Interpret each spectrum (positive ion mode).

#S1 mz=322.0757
84.0443:29 <C4H6NO+>
85.0293:6
102.0542:21 <C4H8NO2+>
130.0480:34 <C5H8NO3+>
131.0536:4
138.0210:5
148.0596:5 <C5H10NO4+>
152.0340:6 <C7H6NO3+>
156.0288:8 <C6H6NO4+>
166.0487:22 <C8H8NO3+>
174.0388:16 <C6H8NO5+>
176.0341:29 <C9H6NO3+>
180.0305:6
184.0581:3
192.0526:3
194.0437:72 <C9H8NO4+>
195.0428:6
198.0413:4
212.0544:68 <C9H10NO5+>
213.0553:6
222.0380:24 <C10H8NO5+>
226.0290:5
240.0492:34 <C10H10NO6+ (loss of CH6O4)>
241.0518:4
258.0594:91 <C10H12NO7+ (loss of CH2O2 + H2O)>
259.0633:8
268.0450:3
276.0703:100 <C10H14NO8+ (loss of CH2O2)>
277.0748:12
278.0842:3
286.0534:60 <C11H12NO8+ (loss of 2 H2O)>
287.0565:9
304.0666:81
305.0677:17
306.0676:5
322.0752:47 <C11H16NO10+ precursor>
Annotation?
Ion C11H16NO10+, likely [M+H]+ of C11H15NO10; structure open. Likely class: Carboxylic acids and derivatives. Elutes at 0.6 min.
Chance of each structure for C11H15NO10 [M+H]+: O=C(O)CCC(NC(=O)CC(O)(CC(=O)O)C(=O)O)C(=O)O 0.37; O=C(O)CCC(NC(=O)C(O)(CC(=O)O)CC(=O)O)C(=O)O 0.11; NC(CCC(=O)O)C(=O)OC(CC(=O)O)(CC(=O)O)C(=O)O 0.06; none of these 0.46

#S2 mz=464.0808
136.0619:6
162.0762:12 <C7H8N5+>
188.0566:4
192.0497:8
206.0653:4
234.0598:3
252.0717:100
253.0731:10
464.0810:67 <C14H19N5O11P+ precursor>
Identity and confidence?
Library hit: 2-[[9-[(2S,3S,4R,5R)-3,4-dihydroxy-5-(phosphonooxymethyl)oxolan-2-yl]purin-6-yl]amino]butanedioic acid; C14H18N5O11P; [M+H]+; O=C(O)CC(Nc1ncnc2c1ncn2C1OC(COP(=O)(O)O)C(O)C1O)C(=O)O. (Nucleosides, nucleotides, and analogues > Purine nucleotides). Elutes at 1.5 min.

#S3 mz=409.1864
86.0943:5
116.0680:3
129.0996:3
130.0461:4
132.0833:4
144.0554:2
144.0805:7 <C10H10N+>
146.0586:24 <C9H8NO+>
148.0637:2
159.0901:6 <C10H11N2+>
170.0594:2
181.0889:3
188.0701:100 <C11H10NO2+>
189.0700:4
197.9051:3
205.0968:90 <C11H13N2O2+>
206.1014:7
213.1188:3
217.1181:3
233.1186:2
236.1096:2
244.1288:3
245.1061:3
253.0998:2
270.1082:3
276.1545:3
310.1580:2
331.2151:3
357.0392:3
362.7347:4
387.2143:3
390.1161:2
398.6790:3
402.2155:2
407.2015:7
407.3203:3
What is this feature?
Ion formula C22H25N4O4+; adduct and structure open. Likely class: Indoles and derivatives. Elutes at 1.7 min.

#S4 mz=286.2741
165.0912:6
187.1091:5
198.9300:6
199.2240:5
212.1080:5
217.0144:7
222.8970:5
222.9660:6
225.1790:4
226.2536:7
228.0074:10
232.9630:6
263.8861:4
267.0804:6
268.2614:100 <C17H34NO+ (loss of H2O)>
269.2646:30
286.2726:96 <C17H36NO2+ precursor>
What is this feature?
Ion formula C17H36NO2+; adduct and structure open. Elutes at 3.4 min.
Chance of each structure for C17H35NO2 [M+H]+: 3-dehydro-15-methylhexadecasphinganine, CC(C)CCCCCCCCCCCC(=O)C(N)CO 0.10; 3-hydroxy-N-methylhexadecanamide, CCCCCCCCCCCCCC(O)CC(=O)NC 0.04; none of these 0.86

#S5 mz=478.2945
140.0988:7
193.2007:4
207.1761:9
216.0656:7
245.2276:12
249.1809:6
251.1219:7
271.9859:7
292.9231:7
295.9275:7
296.0152:6
306.2760:17 <C20H36NO+>
336.0995:7
337.2718:73 <C21H37O3+>
348.9241:5
350.8843:7
351.1127:7
352.9367:5
356.9910:4
372.1023:6
373.0212:7
397.2167:4
404.9883:7
413.9703:9
415.2155:7
420.1372:6
428.1816:5
435.2298:6
460.2820:19 <C23H43NO6P+ (loss of H2O)>
461.2072:12
478.2919:100 <C23H45NO7P+ precursor>
What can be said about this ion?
Lipid: LPE 18:2 (C23H44NO7P, [M+H]+). Elutes at 4.0 min.

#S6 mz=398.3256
85.0274:31 <C4H5O2+>
99.0303:1
103.0413:1
111.1144:1
123.1190:1
127.1049:1
137.1317:1
144.1043:3
149.1317:1
153.1246:2
184.0712:1
193.0304:1
203.1822:1
213.1062:1
221.2199:1
229.0164:1
237.2232:3
269.1797:1
270.1749:1
276.0482:1
308.9290:1
314.7688:1
327.0802:1
333.8483:1
334.8328:1
334.9456:1
339.2580:3
344.1475:1
357.2457:1
363.2780:1
374.0517:1
374.9873:1
377.0301:1
380.1925:1
380.3218:1
398.3259:100 <C23H44NO4+ precursor>
Which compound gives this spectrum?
Ion formula C23H44NO4+; adduct and structure open. Likely class: Fatty Acyls. Elutes at 4.1 min.

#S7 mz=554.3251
79.0537:10 <C6H7+>
105.0712:9
115.9648:18 <C3HO3P+•>
117.9625:13
124.9978:12
137.1324:8 <C10H17+>
157.0996:8 <C12H13+>
161.1295:9
162.2118:14
199.1526:8
203.8100:8
207.9961:10
220.1714:8
232.9024:8
245.0079:8
245.0556:8 <C10H14O5P+>
253.1936:11 <C19H25+>
257.2000:9
344.9386:8
352.9880:13
388.3454:11
393.8635:10
413.3050:35 <C27H41O3+>
481.2498:10
481.9812:8
506.5728:8
518.2027:9
523.8538:11
527.9938:20
528.9945:23
530.5054:11
536.3173:30
536.9898:11
537.0276:18
552.3054:11
554.3222:100 <C29H49NO7P+ precursor>
Best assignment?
LPE 24:6, C29H48NO7P, [M+H]+; lysophosphatidylethanolamine by its class-specific fragments. Elutes at 4.6 min.

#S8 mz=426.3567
83.0856:1 <C6H11+>
85.0274:11 <C4H5O2+>
121.0972:1
144.1015:2 <C7H14NO2+>
269.1682:1
367.2885:2
368.2872:1
426.3571:100 <C25H48NO4+ precursor>
Best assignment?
Ion formula C25H48NO4+; adduct and structure open. Likely class: Fatty Acyls. Elutes at 5.0 min.

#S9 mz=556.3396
101.0653:10
140.9972:9
184.0728:10 <C5H15NO4P+>
193.0273:9
212.1483:11
222.1163:9
251.1658:10 <C18H21N+•>
255.1157:12 <C20H15+>
259.2046:20 <C18H27O+>
259.9470:15
308.0878:14 <C11H19NO7P+>
331.2242:9 <C21H31O3+>
361.2436:9
370.9655:9
384.3264:16
390.2319:11 <C23H35O3P+•>
397.3151:13
398.7604:9
415.3188:35 <C27H43O3+>
416.3253:15 <C23H47NO3P+>
417.3286:17
431.1682:10
444.9314:14
445.5020:11
447.0057:12
448.8631:10
464.6633:12
466.3015:11
474.1893:9
508.7929:12
514.0211:10
537.1110:10
538.3315:27
542.4794:12
554.3048:11
556.3422:100 <C29H51NO7P+ precursor>
What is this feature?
Level 4: C29H51NO7P+. Elutes at 5.1 min.

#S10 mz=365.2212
98.9932:5
173.9632:5
208.0705:5
209.0564:6
209.0809:5
211.1320:4
223.0862:8 <C14H11N2O+>
225.0515:5
235.0418:5
235.0723:5 <C16H11O2+>
237.0721:6
238.0679:6
251.0792:54 <C15H11N2O2+>
252.0878:9 <C15H12N2O2+•>
253.1029:16
253.7307:5
258.0435:5
265.0971:14 <C16H13N2O2+>
266.0997:4
271.1657:7 <C18H23O2+ (loss of C5H6N2)>
289.1307:4
290.1491:4
304.1308:3
308.8035:4
321.1053:3
339.1773:7
350.1962:22 <C22H26N2O2+•>
351.1950:5
354.8352:6
357.2310:3
363.2510:4
365.2180:100 <C23H29N2O2+ precursor>
Annotation?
Ion C23H29N2O2+, likely [M+H]+ of C23H28N2O2; structure open. Likely class: Anthracenes. Elutes at 8.0 min.
Chance of each structure for C23H28N2O2 [M+H]+: 1-(butylamino)-4-(pentan-2-ylamino)anthracene-9,10-dione, CCCCNc1ccc(NC(C)CCC)c2c1C(=O)c1ccccc1C2=O 0.14; 1-(butylamino)-4-(3-methylbutylamino)anthracene-9,10-dione, CCCCNc1ccc(NCCC(C)C)c2c1C(=O)c1ccccc1C2=O 0.13; CCCCNc1ccc(N(C)CCCC)c2c1C(=O)c1ccccc1C2=O (in silico) 0.04; CCCCCNc1ccc(NCCCC)c2c1C(=O)c1ccccc1C2=O (in silico) 0.03; none of these 0.66

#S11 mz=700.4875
82.9446:3
135.1140:3
166.0607:8 <C5H13NO3P+>
183.9935:5
184.0735:100 <C12H10NO+>
185.0758:6
198.9916:3
229.0432:4
265.2628:3
266.2827:4
282.2774:2
295.1118:3
300.0284:3
313.2711:10 <C19H37O3+>
339.2973:14
340.2900:7
355.2935:3
364.2273:3
366.1353:3
373.0501:4
376.0533:3
380.0384:3
392.9921:3
431.1020:3
459.0079:2
494.4305:4 <C27H61NO4P+>
561.1656:3
561.5268:3
585.0968:4
587.0854:3
589.1192:5
643.1548:3
676.3856:3
697.2370:3
698.4623:6
700.4891:35 <C38H71NO8P+ precursor>
Annotation?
Level 3: PC 30:3 | C38H70NO8P | [M+H]+. Elutes at 9.1 min.

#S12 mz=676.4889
104.1038:3
184.0225:3
184.0723:100 <C5H15NO4P+>
185.0761:4
206.1404:3
207.0304:3
207.0948:2
221.0722:2
237.1013:2
265.1994:3
301.9332:3
307.2988:3
313.2720:6 <C19H37O3+>
315.2812:3
364.2645:3
365.2637:2
369.9368:2
372.1849:2
501.3279:2
534.1724:2
578.5277:3
589.4189:2
648.0372:2
653.2327:3
656.1257:3
673.2330:2
673.6396:2
676.4959:38
What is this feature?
phosphatidylcholine; PC 28:1; C36H70NO8P; [M+H]+. Elutes at 9.3 min.

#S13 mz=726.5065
122.0332:2
125.0012:12
150.0552:2
151.0407:2
164.0044:4
169.0857:2
184.0727:100 <C5H15NO4P+>
185.0736:3
186.0690:3
197.0403:4
198.1151:4
211.2049:2
215.0438:2
252.2718:3
269.8658:3
274.0875:8
292.1158:4
335.0981:2
476.7206:2
490.3326:3
522.5300:3
523.4503:2
548.5395:2
586.5004:2
630.7841:2
682.4936:2
695.5034:2
700.3758:3
723.5551:2
724.5383:3
726.5072:36 <C40H73NO8P+ precursor>
Which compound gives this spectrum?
PC 32:4, C40H72NO8P, [M+H]+; phosphatidylcholine by its class-specific fragments. Only the total of carbons and double bonds is known. Elutes at 9.4 min.

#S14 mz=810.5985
123.0780:2
134.8733:3
146.9816:2
167.1794:2
183.9267:3
184.0397:3
184.0721:100 <C5H15NO4P+>
185.0739:8
186.0783:3
207.9933:2
279.1660:2
341.2968:2
361.2843:2
549.4969:2
623.5050:4
624.5110:4
625.5158:4
627.5312:15 <C41H71O4+>
628.5400:13
629.5552:2
653.9935:2
792.6976:2
807.5663:6
808.5787:8
810.6033:31 <C46H85NO8P+ precursor>
Which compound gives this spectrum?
Ion C46H85NO8P+, likely [M+H]+ of C46H84NO8P; structure open. Likely class: Glycerophospholipids. Elutes at 9.5 min.

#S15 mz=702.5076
86.0958:3
125.0000:4
184.0720:100 <C5H15NO4P+>
185.0763:8
313.2722:4
339.2916:5
364.2619:2
561.5239:6 <C37H69O3+>
702.5081:55 <C38H73NO8P+ precursor>
What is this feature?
Level 3: PC 30:2 | C38H72NO8P | [M+H]+. Elutes at 9.9 min.

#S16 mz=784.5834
86.0956:5 <C5H12N+>
146.9800:14
166.0624:3
184.0718:100 <C5H15NO4P+>
185.0753:6
393.3000:2
577.5210:5
599.4977:3
600.4941:4
640.5868:2
723.4885:8
724.4943:5
781.5112:3
782.5649:31
784.5888:22 <C44H83NO8P+ precursor>
Best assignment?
Ion C44H83NO8P+, likely [M+H]+ of C44H82NO8P; structure open. Likely class: Glycerophospholipids. Elutes at 9.9 min.

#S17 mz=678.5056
86.0977:4
116.9781:2
184.0726:100 <C5H15NO4P+>
185.0759:4
313.2775:7
314.2724:2
676.5557:2
678.5092:67 <C36H73NO8P+ precursor>
Best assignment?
Lipid: PC 28:0 (C36H72NO8P, [M+H]+). Sum composition; the individual chains are not resolved. Elutes at 10.0 min.

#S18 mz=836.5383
91.0517:4
109.0996:2
124.9999:3
131.0885:2
146.9798:3
159.1192:3
175.1191:2
184.0727:100 <C5H15NO4P+>
185.0789:4
283.9984:3
627.5325:2
649.5107:4
651.4231:3
651.5359:46
652.5408:25 <C39H75NO4P+>
653.5498:11 <C43H73O4+>
654.5568:3
655.5715:3
656.5659:3
695.5070:8
696.5029:9
773.5012:3
774.5367:4
832.5857:7
833.5610:4
833.6083:4
834.6003:20
What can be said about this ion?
Ion C46H79NO10P+, likely [M+H]+ of C46H78NO10P; structure open. Likely class: Glycerophospholipids. Elutes at 10.0 min.

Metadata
Organism: Mus musculus
Mass spectrometer: maXis
Study: CalTech murine model autism study
Tags: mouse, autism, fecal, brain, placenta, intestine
